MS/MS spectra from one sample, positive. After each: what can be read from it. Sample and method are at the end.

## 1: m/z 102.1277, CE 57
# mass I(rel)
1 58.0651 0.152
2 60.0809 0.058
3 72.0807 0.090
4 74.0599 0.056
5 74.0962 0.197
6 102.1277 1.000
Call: Ion formula C6H16N+; adduct and structure open. (p = 1.00). It comes off at 7.4 min.
Peaks: m/z 102.1277 C6H16N+ precursor | m/z 74.0962 C4H12N+ (C2H4 lost) | m/z 72.0807 C4H10N+ (C2H6 lost) | m/z 60.0809 C3H10N+ (C3H6 lost) | m/z 58.0651 C3H8N+ (C3H8 lost)

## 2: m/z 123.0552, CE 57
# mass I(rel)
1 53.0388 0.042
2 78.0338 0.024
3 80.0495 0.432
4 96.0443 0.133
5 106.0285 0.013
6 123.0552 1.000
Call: Neutral formula C6H6N2O ([M+H]+); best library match Nicotinamide, SMILES N=C(O)c1cccnc1. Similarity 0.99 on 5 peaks. It comes off at 7.3 min.
Peaks: m/z 123.0552 C6H7N2O+ precursor | m/z 106.0285 C6H4NO+ (NH3 lost) | m/z 96.0443 C5H6NO+ (HCN lost) | m/z 80.0495 C5H6N+ (HNCO lost) | m/z 78.0338 C5H4N+ (CH3NO lost) | m/z 53.0388 C4H5+ (C2H2N2O lost)

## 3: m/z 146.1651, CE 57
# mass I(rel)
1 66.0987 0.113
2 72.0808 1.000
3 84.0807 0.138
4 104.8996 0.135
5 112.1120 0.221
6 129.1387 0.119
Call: C7H19N3, seen as [M+H]+; assigned to spermidine, NCCCCNCCCN. (p = 0.94). It comes off at 7.5 min.
Chance of each structure for C7H19N3 [M+H]+: 0.94 spermidine, NCCCCNCCCN | 0.06 not listed
Peaks: m/z 129.1387 C7H17N2+ (NH3 lost) | m/z 72.0808 C4H10N+ (C3H10N2 lost)

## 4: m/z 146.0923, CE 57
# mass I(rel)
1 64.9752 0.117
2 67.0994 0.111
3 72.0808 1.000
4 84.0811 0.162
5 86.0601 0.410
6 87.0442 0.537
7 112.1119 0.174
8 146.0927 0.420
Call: C5H12N3O2+; most likely C5H11N3O2 as [M+H]+. No structure assigned. (p = 0.96). It comes off at 7.5 min.
Chance of each structure for C5H11N3O2 [M+H]+: 0.42 4-guanidinobutanoic acid, NC(N)=NCCCC(=O)O | 0.09 4-(hydrazinylmethylideneamino)butanoic acid, NN=CNCCCC(=O)O | 0.49 not listed
Peaks: m/z 146.0927 C5H12N3O2+ precursor | m/z 87.0442 C4H7O2+ (CH5N3 lost) | m/z 86.0601 C4H8NO+ (CH4N2O lost) | m/z 72.0808 C4H10N+ (CH2N2O2 lost)

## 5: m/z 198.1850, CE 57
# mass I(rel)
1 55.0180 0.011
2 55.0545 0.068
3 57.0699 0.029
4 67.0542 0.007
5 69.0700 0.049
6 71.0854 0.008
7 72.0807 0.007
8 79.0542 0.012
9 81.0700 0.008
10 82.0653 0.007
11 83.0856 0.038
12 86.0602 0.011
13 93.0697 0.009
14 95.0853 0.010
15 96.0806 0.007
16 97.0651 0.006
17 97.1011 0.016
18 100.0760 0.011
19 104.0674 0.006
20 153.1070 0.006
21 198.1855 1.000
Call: Ion formula C12H24NO+; adduct and structure open. (p = 1.00). It comes off at 7.5 min.
Chance of each structure: 0.29 Azacyclotridecan-2-one, O=C1CCCCCCCCCCCN1 as [M+H]+ | 0.03 5-aminododecanoic acid, CCCCCCCC(N)CCCC(=O)O as [M+H-H2O]+ | 0.68 not listed
Peaks: m/z 198.1855 C12H24NO+ precursor | m/z 100.0760 C5H10NO+ (C7H14 lost) | m/z 97.1011 C7H13+ | m/z 97.0651 C6H9O+ | m/z 96.0806 C6H10N+ | m/z 95.0853 C7H11+ | m/z 93.0697 C7H9+ | m/z 86.0602 C4H8NO+ | m/z 83.0856 C6H11+ | m/z 82.0653 C5H8N+ | m/z 81.0700 C6H9+ | m/z 79.0542 C6H7+ | m/z 72.0807 C4H10N+ | m/z 71.0854 C5H11+ | m/z 69.0700 C5H9+ | m/z 67.0542 C5H7+ | m/z 57.0699 C4H9+ | m/z 55.0545 C4H7+ | m/z 55.0180 C3H3O+

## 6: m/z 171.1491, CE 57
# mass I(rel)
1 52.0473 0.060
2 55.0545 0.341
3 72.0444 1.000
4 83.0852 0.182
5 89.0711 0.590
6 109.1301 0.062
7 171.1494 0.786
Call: C9H19N2O+; most likely C9H18N2O as [M+H]+. No structure assigned. (p = 0.89). It comes off at 7.4 min.
Chance of each structure for C9H18N2O [M+H]+: 0.28 3-Cyclohexyl-1,1-dimethylurea, CN(C)C(=O)NC1CCCCC1 | 0.72 not listed
Peaks: m/z 171.1494 C9H19N2O+ precursor | m/z 89.0711 C3H9N2O+ (C6H10 lost) | m/z 83.0852 C6H11+ (C3H8N2O lost) | m/z 72.0444 C3H6NO+ (C6H13N lost) | m/z 55.0545 C4H7+

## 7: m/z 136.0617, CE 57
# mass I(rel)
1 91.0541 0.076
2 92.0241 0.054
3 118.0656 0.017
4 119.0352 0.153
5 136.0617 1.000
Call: Ion formula C5H6N5+; adduct and structure open. (p = 1.00). It comes off at 7.4 min.
Peaks: m/z 136.0617 C5H6N5+ precursor | m/z 119.0352 C5H3N4+ (NH3 lost) | m/z 92.0241 C4H2N3+ (CH4N2 lost)

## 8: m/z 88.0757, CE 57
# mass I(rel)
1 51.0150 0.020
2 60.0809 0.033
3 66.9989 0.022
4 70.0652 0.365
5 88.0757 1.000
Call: Ion formula C4H10NO+; adduct and structure open. (p = 1.00). It comes off at 7.6 min.
Chance of each structure for C4H9NO [M+H]+: 0.04 2-(1-Aziridinyl)ethanol, OCCN1CC1 | 0.04 (1-methylaziridin-2-yl)methanol, CN1CC1CO | 0.04 2-aminobut-3-en-2-ol, C=CC(C)(N)O | 0.04 3-aminobut-3-en-2-ol, C=C(N)C(C)O | 0.84 not listed
Peaks: m/z 88.0757 C4H10NO+ precursor | m/z 70.0652 C4H8N+ (H2O lost) | m/z 60.0809 C3H10N+ (CO lost)

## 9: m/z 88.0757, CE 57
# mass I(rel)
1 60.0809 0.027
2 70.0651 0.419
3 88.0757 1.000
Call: C4H10NO+; most likely C4H9NO as [M+H]+. No structure assigned. (p = 0.96). It comes off at 7.5 min.
Chance of each structure for C4H9NO [M+H]+: 0.04 Isobutyramide, CC(C)C(N)=O | 0.04 2-(1-Aziridinyl)ethanol, OCCN1CC1 | 0.03 pyrrolidin-3-ol, OC1CCNC1 | 0.89 not listed
Peaks: m/z 88.0757 C4H10NO+ precursor | m/z 70.0651 C4H8N+ (H2O lost) | m/z 60.0809 C3H10N+ (CO lost)

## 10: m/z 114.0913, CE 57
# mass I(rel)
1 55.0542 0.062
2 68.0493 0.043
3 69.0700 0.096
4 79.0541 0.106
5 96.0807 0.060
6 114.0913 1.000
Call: Ion formula C6H12NO+; adduct and structure open. (p = 1.00). It comes off at 7.3 min.
Peaks: m/z 114.0913 C6H12NO+ precursor | m/z 96.0807 C6H10N+ (H2O lost) | m/z 79.0541 C6H7+ (H2O + NH3 lost) | m/z 69.0700 C5H9+ (CH3NO lost) | m/z 68.0493 C4H6N+ (C2H6O lost) | m/z 55.0542 C4H7+ (C2H5NO lost)

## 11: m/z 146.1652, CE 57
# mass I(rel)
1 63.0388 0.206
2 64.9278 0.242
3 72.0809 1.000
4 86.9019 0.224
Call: C7H20N3+; most likely C7H19N3 as [M+H]+. No structure assigned. (p = 0.91). It comes off at 7.3 min.
Chance of each structure for C7H19N3 [M+H]+: 0.27 spermidine, NCCCCNCCCN | 0.73 not listed
Peaks: m/z 72.0809 C4H10N+ (C3H10N2 lost)

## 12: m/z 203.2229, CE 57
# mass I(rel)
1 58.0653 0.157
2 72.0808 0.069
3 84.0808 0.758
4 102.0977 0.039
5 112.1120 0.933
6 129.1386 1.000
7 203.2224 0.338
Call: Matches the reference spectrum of Spermine. Formula C10H26N4, ion [M+H]+, structure C(CCCNCCCN)NCCCN. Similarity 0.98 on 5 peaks. It comes off at 7.5 min.
Peaks: m/z 203.2224 C10H27N4+ precursor | m/z 129.1386 C7H17N2+ (C3H10N2 lost) | m/z 84.0808 C5H10N+ | m/z 72.0808 C4H10N+ | m/z 58.0653 C3H8N+

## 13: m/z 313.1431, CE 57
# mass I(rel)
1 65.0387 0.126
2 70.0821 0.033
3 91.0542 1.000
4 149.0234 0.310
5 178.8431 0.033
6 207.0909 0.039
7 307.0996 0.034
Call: Ion formula C19H21O4+; adduct and structure open. (p = 1.00). It comes off at 7.6 min.
Peaks: m/z 149.0234 C8H5O3+ | m/z 91.0542 C7H7+ | m/z 65.0387 C5H5+

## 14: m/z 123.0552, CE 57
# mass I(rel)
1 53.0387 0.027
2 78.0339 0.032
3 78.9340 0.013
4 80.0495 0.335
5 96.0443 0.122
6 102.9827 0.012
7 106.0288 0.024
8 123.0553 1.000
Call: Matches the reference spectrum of Nicotinamide. Formula C6H6N2O, ion [M+H]+, structure N=C(O)c1cccnc1. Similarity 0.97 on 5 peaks. It comes off at 7.6 min.
Peaks: m/z 123.0553 C6H7N2O+ precursor | m/z 106.0288 C6H4NO+ (NH3 lost) | m/z 96.0443 C5H6NO+ (HCN lost) | m/z 80.0495 C5H6N+ (HNCO lost) | m/z 78.0339 C5H4N+ (CH3NO lost) | m/z 53.0387 C4H5+ (C2H2N2O lost)

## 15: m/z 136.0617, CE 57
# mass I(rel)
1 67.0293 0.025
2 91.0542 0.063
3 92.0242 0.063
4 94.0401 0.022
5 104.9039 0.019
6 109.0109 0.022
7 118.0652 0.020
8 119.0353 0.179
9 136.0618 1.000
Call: Ion formula C5H6N5+; adduct and structure open. Class: Imidazopyrimidines. (p = 1.00). It comes off at 7.5 min.
Peaks: m/z 136.0618 C5H6N5+ precursor | m/z 119.0353 C5H3N4+ (NH3 lost) | m/z 94.0401 C4H4N3+ (CH2N2 lost) | m/z 92.0242 C4H2N3+ (CH4N2 lost) | m/z 67.0293 C3H3N2+ (C2H3N3 lost)

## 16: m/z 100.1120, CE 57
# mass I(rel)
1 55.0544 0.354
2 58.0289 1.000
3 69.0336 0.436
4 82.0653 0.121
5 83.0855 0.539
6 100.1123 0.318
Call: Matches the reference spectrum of Cyclohexylamine. Formula C6H13N, ion [M+H]+, structure NC1CCCCC1. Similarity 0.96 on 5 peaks. It comes off at 7.5 min.
Peaks: m/z 100.1123 C6H14N+ precursor | m/z 83.0855 C6H11+ (NH3 lost) | m/z 55.0544 C4H7+ (C2H7N lost)

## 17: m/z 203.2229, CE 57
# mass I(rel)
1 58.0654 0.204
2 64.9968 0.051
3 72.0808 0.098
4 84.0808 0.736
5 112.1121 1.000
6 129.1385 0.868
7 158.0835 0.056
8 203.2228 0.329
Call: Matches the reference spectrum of Spermine. Formula C10H26N4, ion [M+H]+, structure C(CCCNCCCN)NCCCN. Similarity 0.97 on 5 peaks. It comes off at 7.4 min.
Peaks: m/z 203.2228 C10H27N4+ precursor | m/z 129.1385 C7H17N2+ (C3H10N2 lost) | m/z 84.0808 C5H10N+ | m/z 72.0808 C4H10N+ | m/z 58.0654 C3H8N+

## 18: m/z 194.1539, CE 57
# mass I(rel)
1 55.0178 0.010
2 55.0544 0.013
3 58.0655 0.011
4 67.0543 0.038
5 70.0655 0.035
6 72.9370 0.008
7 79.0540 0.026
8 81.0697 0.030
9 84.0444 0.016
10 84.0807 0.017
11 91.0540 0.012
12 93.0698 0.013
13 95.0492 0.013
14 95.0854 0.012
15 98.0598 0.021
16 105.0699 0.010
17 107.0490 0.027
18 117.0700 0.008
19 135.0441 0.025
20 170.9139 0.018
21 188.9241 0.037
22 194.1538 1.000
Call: Ion formula C12H20NO+; adduct and structure open. (p = 0.99). It comes off at 7.4 min.
Peaks: m/z 194.1538 C12H20NO+ precursor | m/z 117.0700 C9H9+ (C3H11NO lost) | m/z 107.0490 C7H7O+ (C5H13N lost) | m/z 105.0699 C8H9+ (C4H11NO lost) | m/z 98.0598 C5H8NO+ (C7H12 lost) | m/z 95.0854 C7H11+ (C5H9NO lost) | m/z 95.0492 C6H7O+ (C6H13N lost) | m/z 93.0698 C7H9+ | m/z 91.0540 C7H7+ | m/z 84.0807 C5H10N+ | m/z 84.0444 C4H6NO+ | m/z 81.0697 C6H9+ | m/z 79.0540 C6H7+ | m/z 70.0655 C4H8N+ | m/z 67.0543 C5H7+ | m/z 58.0655 C3H8N+ | m/z 55.0544 C4H7+ | m/z 55.0178 C3H3O+

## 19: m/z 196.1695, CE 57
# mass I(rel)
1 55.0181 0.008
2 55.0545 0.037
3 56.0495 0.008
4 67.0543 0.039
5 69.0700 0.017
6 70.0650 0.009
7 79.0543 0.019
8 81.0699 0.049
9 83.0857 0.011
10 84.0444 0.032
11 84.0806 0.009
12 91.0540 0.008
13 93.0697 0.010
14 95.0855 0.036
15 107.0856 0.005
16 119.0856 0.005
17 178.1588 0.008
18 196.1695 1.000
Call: C12H22NO+; most likely C12H21NO as [M+H]+. No structure assigned. (p = 0.75). It comes off at 7.4 min.
Chance of each structure for C12H21NO [M+H]+: 0.17 5-[(E)-oct-1-enyl]pyrrolidin-2-one, CCCCCCC=CC1CCC(=O)N1 | 0.83 not listed
Peaks: m/z 196.1695 C12H22NO+ precursor | m/z 178.1588 C12H20N+ (H2O lost) | m/z 119.0856 C9H11+ (C3H11NO lost) | m/z 107.0856 C8H11+ (C4H11NO lost) | m/z 95.0855 C7H11+ | m/z 93.0697 C7H9+ | m/z 91.0540 C7H7+ | m/z 84.0806 C5H10N+ | m/z 84.0444 C4H6NO+ | m/z 83.0857 C6H11+ | m/z 81.0699 C6H9+ | m/z 79.0543 C6H7+ | m/z 70.0650 C4H8N+ | m/z 69.0700 C5H9+ | m/z 67.0543 C5H7+ | m/z 56.0495 C3H6N+ | m/z 55.0545 C4H7+ | m/z 55.0181 C3H3O+

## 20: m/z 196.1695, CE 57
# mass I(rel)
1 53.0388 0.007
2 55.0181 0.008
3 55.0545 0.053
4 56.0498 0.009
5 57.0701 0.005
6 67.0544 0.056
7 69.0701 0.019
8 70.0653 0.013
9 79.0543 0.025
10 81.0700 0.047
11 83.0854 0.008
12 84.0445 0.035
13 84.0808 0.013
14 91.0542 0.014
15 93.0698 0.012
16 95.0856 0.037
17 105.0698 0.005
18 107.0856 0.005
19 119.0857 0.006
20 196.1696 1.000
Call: C12H22NO+; most likely C12H21NO as [M+H]+. No structure assigned. (p = 0.75). It comes off at 7.6 min.
Chance of each structure for C12H21NO [M+H]+: 0.17 5-[(E)-oct-1-enyl]pyrrolidin-2-one, CCCCCCC=CC1CCC(=O)N1 | 0.83 not listed
Peaks: m/z 196.1696 C12H22NO+ precursor | m/z 119.0857 C9H11+ (C3H11NO lost) | m/z 107.0856 C8H11+ (C4H11NO lost) | m/z 105.0698 C8H9+ (C4H13NO lost) | m/z 95.0856 C7H11+ | m/z 93.0698 C7H9+ | m/z 91.0542 C7H7+ | m/z 84.0808 C5H10N+ | m/z 84.0445 C4H6NO+ | m/z 83.0854 C6H11+ | m/z 81.0700 C6H9+ | m/z 79.0543 C6H7+ | m/z 70.0653 C4H8N+ | m/z 69.0701 C5H9+ | m/z 67.0544 C5H7+ | m/z 57.0701 C4H9+ | m/z 56.0498 C3H6N+ | m/z 55.0545 C4H7+ | m/z 55.0181 C3H3O+ | m/z 53.0388 C4H5+

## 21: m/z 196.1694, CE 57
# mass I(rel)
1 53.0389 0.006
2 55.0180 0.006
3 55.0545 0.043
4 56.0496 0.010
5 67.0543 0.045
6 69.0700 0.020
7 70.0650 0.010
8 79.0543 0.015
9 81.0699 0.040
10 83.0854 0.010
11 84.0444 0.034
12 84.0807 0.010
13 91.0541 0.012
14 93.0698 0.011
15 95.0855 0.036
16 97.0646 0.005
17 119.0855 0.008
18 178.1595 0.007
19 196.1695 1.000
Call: C12H22NO+; most likely C12H21NO as [M+H]+. No structure assigned. (p = 0.75). It comes off at 7.5 min.
Chance of each structure for C12H21NO [M+H]+: 0.17 5-[(E)-oct-1-enyl]pyrrolidin-2-one, CCCCCCC=CC1CCC(=O)N1 | 0.83 not listed
Peaks: m/z 196.1695 C12H22NO+ precursor | m/z 178.1595 C12H20N+ (H2O lost) | m/z 119.0855 C9H11+ (C3H11NO lost) | m/z 97.0646 C6H9O+ (C6H13N lost) | m/z 95.0855 C7H11+ | m/z 93.0698 C7H9+ | m/z 91.0541 C7H7+ | m/z 84.0807 C5H10N+ | m/z 84.0444 C4H6NO+ | m/z 83.0854 C6H11+ | m/z 81.0699 C6H9+ | m/z 79.0543 C6H7+ | m/z 70.0650 C4H8N+ | m/z 69.0700 C5H9+ | m/z 67.0543 C5H7+ | m/z 56.0496 C3H6N+ | m/z 55.0545 C4H7+ | m/z 55.0180 C3H3O+ | m/z 53.0389 C4H5+

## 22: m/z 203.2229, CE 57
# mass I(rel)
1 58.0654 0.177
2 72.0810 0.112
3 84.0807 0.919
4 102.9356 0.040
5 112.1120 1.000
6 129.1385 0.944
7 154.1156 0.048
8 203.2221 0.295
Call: Level 2: Spermine | C10H26N4 | [M+H]+ | NCCCNCCCCNCCCN. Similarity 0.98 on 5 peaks. It comes off at 7.4 min.
Peaks: m/z 203.2221 C10H27N4+ precursor | m/z 129.1385 C7H17N2+ (C3H10N2 lost) | m/z 84.0807 C5H10N+ | m/z 72.0810 C4H10N+ | m/z 58.0654 C3H8N+

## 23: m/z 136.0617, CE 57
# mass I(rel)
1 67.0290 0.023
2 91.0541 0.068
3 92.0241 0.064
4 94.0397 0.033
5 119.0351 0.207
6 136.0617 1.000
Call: Ion formula C5H6N5+; adduct and structure open. (p = 1.00). It comes off at 7.5 min.
Peaks: m/z 136.0617 C5H6N5+ precursor | m/z 119.0351 C5H3N4+ (NH3 lost) | m/z 94.0397 C4H4N3+ (CH2N2 lost) | m/z 92.0241 C4H2N3+ (CH4N2 lost) | m/z 67.0290 C3H3N2+ (C2H3N3 lost)

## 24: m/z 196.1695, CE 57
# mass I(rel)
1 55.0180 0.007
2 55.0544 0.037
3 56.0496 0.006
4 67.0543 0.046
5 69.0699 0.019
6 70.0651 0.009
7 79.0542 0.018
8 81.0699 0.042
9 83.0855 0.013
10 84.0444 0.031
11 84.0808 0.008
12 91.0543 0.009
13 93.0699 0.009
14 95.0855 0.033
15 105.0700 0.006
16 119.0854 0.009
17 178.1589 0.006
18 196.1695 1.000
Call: Ion formula C12H22NO+; adduct and structure open. (p = 1.00). It comes off at 7.3 min.
Peaks: m/z 196.1695 C12H22NO+ precursor | m/z 178.1589 C12H20N+ (H2O lost) | m/z 119.0854 C9H11+ (C3H11NO lost) | m/z 105.0700 C8H9+ (C4H13NO lost) | m/z 95.0855 C7H11+ | m/z 93.0699 C7H9+ | m/z 91.0543 C7H7+ | m/z 84.0808 C5H10N+ | m/z 84.0444 C4H6NO+ | m/z 83.0855 C6H11+ | m/z 81.0699 C6H9+ | m/z 79.0542 C6H7+ | m/z 70.0651 C4H8N+ | m/z 69.0699 C5H9+ | m/z 67.0543 C5H7+ | m/z 56.0496 C3H6N+ | m/z 55.0544 C4H7+ | m/z 55.0180 C3H3O+

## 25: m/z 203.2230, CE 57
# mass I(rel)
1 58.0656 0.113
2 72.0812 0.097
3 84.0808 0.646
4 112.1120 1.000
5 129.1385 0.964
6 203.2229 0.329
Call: Level 2: Spermine | C10H26N4 | [M+H]+ | NCCCNCCCCNCCCN. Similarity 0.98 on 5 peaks. It comes off at 7.6 min.
Peaks: m/z 203.2229 C10H27N4+ precursor | m/z 129.1385 C7H17N2+ (C3H10N2 lost) | m/z 84.0808 C5H10N+ | m/z 72.0812 C4H10N+ | m/z 58.0656 C3H8N+

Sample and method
Acquired on: Thermo Q Exactive HF hybrid Orbitrap
Study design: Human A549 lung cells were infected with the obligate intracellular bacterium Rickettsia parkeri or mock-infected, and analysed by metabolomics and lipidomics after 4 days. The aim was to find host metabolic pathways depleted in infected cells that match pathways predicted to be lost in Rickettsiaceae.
Run type: blank
Dataset: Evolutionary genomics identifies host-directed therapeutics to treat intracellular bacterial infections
